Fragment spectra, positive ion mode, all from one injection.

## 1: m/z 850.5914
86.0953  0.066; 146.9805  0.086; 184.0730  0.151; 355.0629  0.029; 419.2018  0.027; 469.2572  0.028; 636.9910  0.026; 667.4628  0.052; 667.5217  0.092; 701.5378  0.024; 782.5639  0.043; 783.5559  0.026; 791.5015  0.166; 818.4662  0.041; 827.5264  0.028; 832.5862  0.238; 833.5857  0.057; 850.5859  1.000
Not annotated. Eluted at 13.7 min.

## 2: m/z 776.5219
86.0964  0.035 C5H12N+; 146.9809  0.067 C2H5NaO4P+; 184.0733  0.042; 567.4404  0.008 C37H59O4+; 571.4630  0.011; 593.4553  0.130; 594.4556  0.008; 619.4655  0.008; 676.3719  0.008; 693.4484  0.015; 717.4434  0.198 C39H67NaO8P+ loss of C3H9N; 718.4455  0.023; 724.5309  0.008; 743.4514  0.010; 749.5466  0.009; 750.5473  0.014; 752.5157  0.056; 776.5189  1.000 precursor
[M+Na]+ of PC 34:4, C42H76NO8P. Confidence 0.96. Eluted at 13.8 min.

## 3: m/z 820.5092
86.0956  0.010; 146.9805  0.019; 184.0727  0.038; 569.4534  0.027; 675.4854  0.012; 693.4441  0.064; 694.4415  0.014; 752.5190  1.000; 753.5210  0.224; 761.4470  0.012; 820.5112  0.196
Unknown. Eluted at 13.8 min.

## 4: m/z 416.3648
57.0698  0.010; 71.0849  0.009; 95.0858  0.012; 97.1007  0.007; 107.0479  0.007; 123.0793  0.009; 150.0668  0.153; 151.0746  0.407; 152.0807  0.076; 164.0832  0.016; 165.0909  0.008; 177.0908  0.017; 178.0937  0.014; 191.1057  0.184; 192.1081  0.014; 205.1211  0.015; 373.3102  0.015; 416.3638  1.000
Unassigned. Eluted at 13.8 min.

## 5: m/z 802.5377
86.0961  0.043 C5H12N+; 146.9811  0.027 C2H5NaO4P+; 184.0721  0.011; 597.4852  0.006; 619.4693  0.075; 620.4719  0.006; 743.4594  0.143 C41H69NaO8P+ loss of C3H9N; 744.4617  0.028; 802.5351  1.000 precursor
Ion C44H78NNaO8P+, likely [M+Na]+ of C44H78NO8P; structure open. Class: Glycerophospholipids. Confidence 0.96. Eluted at 13.9 min.

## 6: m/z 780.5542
86.0958  0.034; 118.1221  0.010; 184.0725  0.938 C5H15NO4P+; 185.0763  0.022; 597.4720  0.010; 721.4714  0.029; 780.5510  1.000 precursor
Lipid: PC 36:5 (C44H78NO8P, [M+H]+). Eluted at 13.9 min.

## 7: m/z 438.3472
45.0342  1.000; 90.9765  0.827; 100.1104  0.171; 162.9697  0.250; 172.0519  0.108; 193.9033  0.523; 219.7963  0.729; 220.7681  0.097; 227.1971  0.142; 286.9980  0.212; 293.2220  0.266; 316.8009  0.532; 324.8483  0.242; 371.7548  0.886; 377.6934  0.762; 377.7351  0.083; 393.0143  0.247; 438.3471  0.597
No confident match or formula. Eluted at 13.9 min.

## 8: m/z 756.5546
86.0961  0.014; 104.1074  0.011; 124.9994  0.012; 184.0725  1.000 C5H15NO4P+; 185.0748  0.024; 725.5579  0.013; 756.5533  0.757 precursor
Fragments are those of a phosphatidylcholine. Mass fits PC 34:3, C42H78NO8P, as [M+H]+. Eluted at 14.0 min.

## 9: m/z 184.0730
45.0336  0.038; 60.0808  0.209 C3H10N+; 71.0721  0.074; 80.9711  0.017; 86.0964  1.000 C5H12N+ loss of H3PO4; 93.9662  0.033; 97.9433  0.089; 98.0604  0.022; 98.9834  0.144 H4O4P+ loss of C5H11N; 102.0895  0.020; 104.1057  0.082; 110.9747  0.014; 115.9379  0.018; 124.9997  0.679 C2H6O4P+ loss of C3H9N; 129.9767  0.014; 166.0638  0.088; 184.0709  0.178 precursor
Composition C5H15NO4P+; not identified further. Possibly formed in the source. Confidence 1.00. Co-elutes with scan 8, which gives this ion as a fragment: possibly formed in the source. Eluted at 14.0 min.

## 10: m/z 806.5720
86.0961  0.014; 184.0727  0.977 C5H15NO4P+; 185.0755  0.016; 806.5687  1.000 precursor
[M+H]+ of PC 38:6, C46H80NO8P. Confidence 0.94. Eluted at 14.0 min.

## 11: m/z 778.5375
86.0960  0.032 C5H12N+; 146.9811  0.049 C2H5NaO4P+; 184.0713  0.008; 573.4830  0.012; 595.4673  0.077; 596.4697  0.011; 719.4612  0.144 C39H69NaO8P+ loss of C3H9N; 720.4653  0.027; 728.5177  0.009; 778.5349  1.000 precursor
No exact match. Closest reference: PC 34:1 ([M+Na]+ 782.5670), shifted by -4.0313 (-H4). Likely C42H78NO8P, observed as [M+Na]+. Most simply four fewer hydrogens (two more double bonds or rings), position undetermined. Eluted at 14.0 min.

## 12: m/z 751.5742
86.0962  0.035 C5H12N+; 146.9807  0.013; 184.0723  0.006; 568.5051  0.072; 569.5103  0.010; 692.4983  0.254 C38H72NNaO6P+ loss of C3H9N; 693.5013  0.031; 751.5717  1.000 precursor
[M+Na]+ of SM 36:2;O2, C41H81N2O6P. Confidence 0.97. Eluted at 14.2 min.

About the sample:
Organism or sample type: Homo sapiens
MS platform: 6545 Q-TOF LC/MS
Title: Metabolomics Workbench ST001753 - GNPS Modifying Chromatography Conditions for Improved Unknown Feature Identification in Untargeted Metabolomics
